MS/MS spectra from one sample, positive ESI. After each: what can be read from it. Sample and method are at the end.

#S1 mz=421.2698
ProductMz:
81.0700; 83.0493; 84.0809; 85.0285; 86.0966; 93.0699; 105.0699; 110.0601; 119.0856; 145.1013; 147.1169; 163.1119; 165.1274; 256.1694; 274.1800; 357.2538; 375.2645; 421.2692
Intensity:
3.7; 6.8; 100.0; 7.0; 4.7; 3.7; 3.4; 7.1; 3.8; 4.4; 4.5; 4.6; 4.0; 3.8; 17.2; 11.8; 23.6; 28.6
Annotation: Ion formula C23H37N2O5+; adduct and structure open. (p = 0.99). Observed at 265 s.
Annotated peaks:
  83.0493 = C5H7O+
  84.0809 = C5H10N+
  85.0285 = C4H5O2+
  86.0966 = C5H12N+
  110.0601 = C6H8NO+
  145.1013 = C11H13+
  147.1169 = C11H15+
  163.1119 = C11H15O+
  274.1800 = C17H24NO2+ (loss of C6H13NO3)
  357.2538 = C22H33N2O2+ (loss of CH2O2 + H2O)
  375.2645 = C22H35N2O3+ (loss of CH2O2)
  421.2692 = C23H37N2O5+ (precursor)

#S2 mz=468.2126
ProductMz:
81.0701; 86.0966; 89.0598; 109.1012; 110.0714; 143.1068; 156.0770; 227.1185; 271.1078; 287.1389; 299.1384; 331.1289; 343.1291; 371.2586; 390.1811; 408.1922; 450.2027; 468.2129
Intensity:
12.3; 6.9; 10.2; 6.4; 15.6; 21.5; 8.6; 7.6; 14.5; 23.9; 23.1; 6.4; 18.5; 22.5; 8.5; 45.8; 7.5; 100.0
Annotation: C25H30N3O6+; most likely C25H29N3O6 as [M+H]+. No structure assigned. Likely class: Tetrapyrroles and derivatives. (p = 0.94). Observed at 268 s.
Annotated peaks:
  81.0701 = C6H9+
  86.0966 = C5H12N+
  109.1012 = C8H13+
  110.0714 = C5H8N3+
  143.1068 = C8H15O2+
  156.0770 = C6H10N3O2+
  227.1185 = C14H15N2O+
  271.1078 = C15H15N2O3+ (loss of C10H15NO3)
  287.1389 = C16H19N2O3+ (loss of C9H11NO3)
  299.1384 = C17H19N2O3+ (loss of C8H11NO3)
  331.1289 = C17H19N2O5+ (loss of C8H11NO)
  343.1291 = C18H19N2O5+ (loss of C7H11NO)
  390.1811 = C23H24N3O3+ (loss of C2H6O3)
  408.1922 = C23H26N3O4+ (loss of C2H4O2)
  450.2027 = C25H28N3O5+ (loss of H2O)
  468.2129 = C25H30N3O6+ (precursor)

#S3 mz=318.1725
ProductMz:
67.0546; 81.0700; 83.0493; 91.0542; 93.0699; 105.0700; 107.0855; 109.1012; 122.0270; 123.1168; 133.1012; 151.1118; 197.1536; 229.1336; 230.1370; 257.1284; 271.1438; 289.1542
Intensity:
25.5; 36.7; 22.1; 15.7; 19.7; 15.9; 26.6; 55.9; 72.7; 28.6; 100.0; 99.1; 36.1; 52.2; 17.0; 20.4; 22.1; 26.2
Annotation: C15H28NO4S+; most likely C15H27NO4S as [M+H]+. No structure assigned. Likely class: Carboxylic acids and derivatives. (p = 0.94). Observed at 257 s.
Annotated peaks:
  67.0546 = C5H7+
  81.0700 = C6H9+
  83.0493 = C5H7O+
  91.0542 = C7H7+
  93.0699 = C7H9+
  105.0700 = C8H9+
  107.0855 = C8H11+
  109.1012 = C8H13+
  122.0270 = C3H8NO2S+ (loss of C12H20O2)
  123.1168 = C9H15+ (loss of C6H13NO4S)
  151.1118 = C10H15O+ (loss of C5H13NO3S)
  197.1536 = C12H21O2+ (loss of C3H7NO2S)

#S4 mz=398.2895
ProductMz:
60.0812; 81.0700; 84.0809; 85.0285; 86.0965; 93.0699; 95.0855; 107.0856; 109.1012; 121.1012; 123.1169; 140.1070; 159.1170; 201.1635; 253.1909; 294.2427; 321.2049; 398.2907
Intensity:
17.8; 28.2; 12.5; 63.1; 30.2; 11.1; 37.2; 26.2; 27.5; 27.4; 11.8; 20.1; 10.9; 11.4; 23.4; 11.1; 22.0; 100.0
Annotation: Lipid: CAR 15:2;O (C22H39NO5, [M+H]+). Observed at 257 s.
Annotated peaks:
  60.0812 = C3H10N+
  81.0700 = C6H9+
  84.0809 = C5H10N+
  85.0285 = C4H5O2+
  86.0965 = C5H12N+
  93.0699 = C7H9+
  95.0855 = C7H11+
  107.0856 = C8H11+
  109.1012 = C8H13+
  121.1012 = C9H13+
  123.1169 = C9H15+
  140.1070 = C8H14NO+
  159.1170 = C12H15+
  201.1635 = C15H21+ (loss of C7H19NO5)
  294.2427 = C18H32NO2+ (loss of C4H8O3)
  321.2049 = C19H29O4+ (loss of C3H11NO)
  398.2907 = C22H40NO5+ (precursor)

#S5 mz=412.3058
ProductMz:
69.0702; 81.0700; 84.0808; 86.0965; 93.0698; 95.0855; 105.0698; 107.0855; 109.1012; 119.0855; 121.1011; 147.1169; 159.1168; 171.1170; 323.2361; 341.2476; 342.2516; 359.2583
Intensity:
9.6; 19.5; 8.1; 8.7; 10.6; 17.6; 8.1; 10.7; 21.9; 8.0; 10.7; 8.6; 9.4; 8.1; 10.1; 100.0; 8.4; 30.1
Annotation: Ion formula C23H42NO5+; adduct and structure open. Likely class: Steroids and steroid derivatives. (p = 1.00). Observed at 276 s.
Annotated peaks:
  69.0702 = C5H9+
  81.0700 = C6H9+
  93.0698 = C7H9+
  95.0855 = C7H11+
  105.0698 = C8H9+
  107.0855 = C8H11+
  109.1012 = C8H13+
  119.0855 = C9H11+
  121.1011 = C9H13+
  147.1169 = C11H15+
  159.1168 = C12H15+
  171.1170 = C13H15+
  323.2361 = C23H31O+ (loss of H11NO4)
  341.2476 = C23H33O2+ (loss of H9NO3)
  359.2583 = C23H35O3+ (loss of 2 H2O + NH3)

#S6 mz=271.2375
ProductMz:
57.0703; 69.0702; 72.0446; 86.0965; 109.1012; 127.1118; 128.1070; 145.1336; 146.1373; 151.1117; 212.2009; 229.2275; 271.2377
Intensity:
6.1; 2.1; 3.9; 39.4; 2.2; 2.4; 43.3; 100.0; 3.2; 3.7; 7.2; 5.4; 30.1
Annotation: C15H31N2O2+; most likely C15H30N2O2 as [M+H]+. No structure assigned. (p = 0.99). Observed at 264 s.
Structure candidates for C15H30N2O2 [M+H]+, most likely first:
  CCCCCCCC(=O)NCCCCCNC(C)=O (in silico): 22%
  none of these: 78%
Annotated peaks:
  57.0703 = C4H9+
  86.0965 = C5H12N+ (loss of C10H19NO2)
  128.1070 = C7H14NO+ (loss of C8H17NO)
  145.1336 = C7H17N2O+ (loss of C8H14O)
  212.2009 = C13H26NO+ (loss of C2H5NO)
  229.2275 = C13H29N2O+ (loss of C2H2O)
  271.2377 = C15H31N2O2+ (precursor)

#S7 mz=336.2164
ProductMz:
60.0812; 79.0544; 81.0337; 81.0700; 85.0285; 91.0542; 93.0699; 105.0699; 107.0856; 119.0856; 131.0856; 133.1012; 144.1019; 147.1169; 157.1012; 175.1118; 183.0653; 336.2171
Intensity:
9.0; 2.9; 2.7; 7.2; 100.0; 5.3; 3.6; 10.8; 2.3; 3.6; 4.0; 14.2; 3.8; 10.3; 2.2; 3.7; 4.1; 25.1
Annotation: Ion formula C19H30NO4+; adduct and structure open. (p = 1.00). Observed at 260 s.
Annotated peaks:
  60.0812 = C3H10N+
  81.0700 = C6H9+
  85.0285 = C4H5O2+
  91.0542 = C7H7+
  105.0699 = C8H9+
  131.0856 = C10H11+
  147.1169 = C11H15+ (loss of C8H15NO4)
  183.0653 = C9H11O4+ (loss of C10H19N)
  336.2171 = C19H30NO4+ (precursor)

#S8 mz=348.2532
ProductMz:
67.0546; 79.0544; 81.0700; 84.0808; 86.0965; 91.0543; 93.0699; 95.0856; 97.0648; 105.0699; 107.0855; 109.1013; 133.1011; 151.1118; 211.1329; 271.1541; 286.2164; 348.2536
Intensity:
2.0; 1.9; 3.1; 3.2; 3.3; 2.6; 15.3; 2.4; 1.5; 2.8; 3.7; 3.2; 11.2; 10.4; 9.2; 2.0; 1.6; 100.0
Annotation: Ion formula C21H34NO3+; adduct and structure open. (p = 0.97). Observed at 253 s.
Annotated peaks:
  67.0546 = C5H7+
  79.0544 = C6H7+
  81.0700 = C6H9+
  84.0808 = C5H10N+
  86.0965 = C5H12N+
  91.0543 = C7H7+
  93.0699 = C7H9+
  95.0856 = C7H11+
  97.0648 = C6H9O+
  105.0699 = C8H9+
  107.0855 = C8H11+
  109.1013 = C8H13+
  151.1118 = C10H15O+ (loss of C11H19NO2)
  211.1329 = C12H19O3+ (loss of C9H15N)
  286.2164 = C19H28NO+ (loss of C2H6O2)
  348.2536 = C21H34NO3+ (precursor)

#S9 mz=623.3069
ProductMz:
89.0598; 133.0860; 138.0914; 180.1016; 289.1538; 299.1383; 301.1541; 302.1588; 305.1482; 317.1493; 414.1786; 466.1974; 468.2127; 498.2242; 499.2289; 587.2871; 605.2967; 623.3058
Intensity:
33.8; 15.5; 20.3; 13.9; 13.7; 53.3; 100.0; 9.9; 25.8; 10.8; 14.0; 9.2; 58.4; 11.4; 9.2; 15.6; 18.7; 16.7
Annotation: C33H43N4O8+; most likely C33H42N4O8 as [M+H]+. No structure assigned. Likely class: Tetrapyrroles and derivatives. (p = 0.93). Observed at 266 s.
Annotated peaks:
  138.0914 = C8H12NO+
  180.1016 = C10H14NO2+
  289.1538 = C16H21N2O3+
  299.1383 = C17H19N2O3+
  301.1541 = C17H21N2O3+
  305.1482 = C16H21N2O4+
  317.1493 = C17H21N2O4+
  414.1786 = C22H26N2O6+•
  466.1974 = C25H28N3O6+ (loss of C8H15NO2)
  468.2127 = C25H30N3O6+ (loss of C8H13NO2)
  498.2242 = C26H32N3O7+ (loss of C7H11NO)
  587.2871 = C33H39N4O6+ (loss of 2 H2O)
  605.2967 = C33H41N4O7+ (loss of H2O)
  623.3058 = C33H43N4O8+ (precursor)

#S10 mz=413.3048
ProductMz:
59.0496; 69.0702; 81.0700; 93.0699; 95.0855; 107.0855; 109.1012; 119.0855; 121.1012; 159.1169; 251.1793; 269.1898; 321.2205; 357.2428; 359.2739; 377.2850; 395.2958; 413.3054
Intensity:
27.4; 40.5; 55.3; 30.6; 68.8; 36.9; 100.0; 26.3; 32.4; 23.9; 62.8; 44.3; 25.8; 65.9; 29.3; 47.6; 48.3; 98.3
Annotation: Formula only (level 4): ion C27H41O3+; adduct uncertain. Observed at 270 s.
Annotated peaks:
  59.0496 = C3H7O+
  69.0702 = C5H9+
  81.0700 = C6H9+
  93.0699 = C7H9+
  95.0855 = C7H11+
  107.0855 = C8H11+
  109.1012 = C8H13+
  119.0855 = C9H11+
  121.1012 = C9H13+
  159.1169 = C12H15+
  251.1793 = C19H23+ (loss of C8H18O3)
  269.1898 = C19H25O+ (loss of C8H16O2)
  357.2428 = C23H33O3+ (loss of C4H8)
  359.2739 = C27H35+ (loss of 3 H2O)
  377.2850 = C27H37O+ (loss of 2 H2O)
  395.2958 = C27H39O2+ (loss of H2O)
  413.3054 = C27H41O3+ (precursor)

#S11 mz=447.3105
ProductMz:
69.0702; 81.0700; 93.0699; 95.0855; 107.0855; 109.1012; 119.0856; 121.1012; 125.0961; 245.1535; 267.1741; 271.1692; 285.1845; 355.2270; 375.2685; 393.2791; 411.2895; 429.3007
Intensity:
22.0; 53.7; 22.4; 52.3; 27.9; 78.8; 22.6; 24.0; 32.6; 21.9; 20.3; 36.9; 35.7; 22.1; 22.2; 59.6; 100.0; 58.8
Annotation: Ion formula C27H43O5+; adduct and structure open. Likely class: Steroids and steroid derivatives. (p = 1.00). Observed at 268 s.
Annotated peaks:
  69.0702 = C5H9+
  81.0700 = C6H9+
  93.0699 = C7H9+
  95.0855 = C7H11+
  107.0855 = C8H11+
  109.1012 = C8H13+
  119.0856 = C9H11+
  121.1012 = C9H13+
  125.0961 = C8H13O+
  245.1535 = C16H21O2+
  271.1692 = C18H23O2+ (loss of C9H20O3)
  285.1845 = C19H25O2+ (loss of C8H18O3)
  375.2685 = C27H35O+ (loss of H8O4)
  393.2791 = C27H37O2+ (loss of 3 H2O)
  411.2895 = C27H39O3+ (loss of 2 H2O)
  429.3007 = C27H41O4+ (loss of H2O)

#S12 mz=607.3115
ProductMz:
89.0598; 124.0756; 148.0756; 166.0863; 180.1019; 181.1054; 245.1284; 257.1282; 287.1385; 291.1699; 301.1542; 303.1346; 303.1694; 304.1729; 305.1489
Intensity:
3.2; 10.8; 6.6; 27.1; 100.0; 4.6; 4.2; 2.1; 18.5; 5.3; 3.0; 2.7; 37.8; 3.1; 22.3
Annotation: Ion formula C33H43N4O7+; adduct and structure open. (p = 0.96). Observed at 268 s.
Annotated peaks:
  124.0756 = C7H10NO+
  148.0756 = C9H10NO+
  166.0863 = C9H12NO2+
  180.1019 = C10H14NO2+
  245.1284 = C14H17N2O2+
  287.1385 = C16H19N2O3+
  291.1699 = C16H23N2O3+
  303.1694 = C17H23N2O3+
  305.1489 = C16H21N2O4+

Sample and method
Species: Homo sapiens
Mass spectrometer: Q Exactive
Study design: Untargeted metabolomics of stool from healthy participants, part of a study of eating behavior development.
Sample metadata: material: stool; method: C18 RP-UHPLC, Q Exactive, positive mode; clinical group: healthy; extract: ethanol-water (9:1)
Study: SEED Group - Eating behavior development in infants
Keywords: Metabolomics
